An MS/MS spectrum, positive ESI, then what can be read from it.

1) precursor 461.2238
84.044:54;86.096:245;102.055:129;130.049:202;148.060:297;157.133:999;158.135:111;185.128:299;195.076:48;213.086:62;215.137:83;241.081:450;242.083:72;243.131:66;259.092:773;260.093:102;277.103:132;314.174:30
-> Ion C19H33N4O9+, likely [M+H]+ of C19H32N4O9; structure open. Likely class: Polypeptides. (p = 1.00). Elutes at 44 s.
Assigned peaks: 84.044: C4H6NO+; 86.096: C5H12N+; 102.055: C4H8NO2+; 130.049: C5H8NO3+; 148.060: C5H10NO4+; 157.133: C8H17N2O+; 185.128: C9H17N2O2+; 195.076: C9H11N2O3+; 213.086: C9H13N2O4+; 215.137: C10H19N2O3+; 241.081: C10H13N2O5+; 243.131: C11H19N2O4+

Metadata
Sample origin: Mus musculus
Instrument: impact
Method: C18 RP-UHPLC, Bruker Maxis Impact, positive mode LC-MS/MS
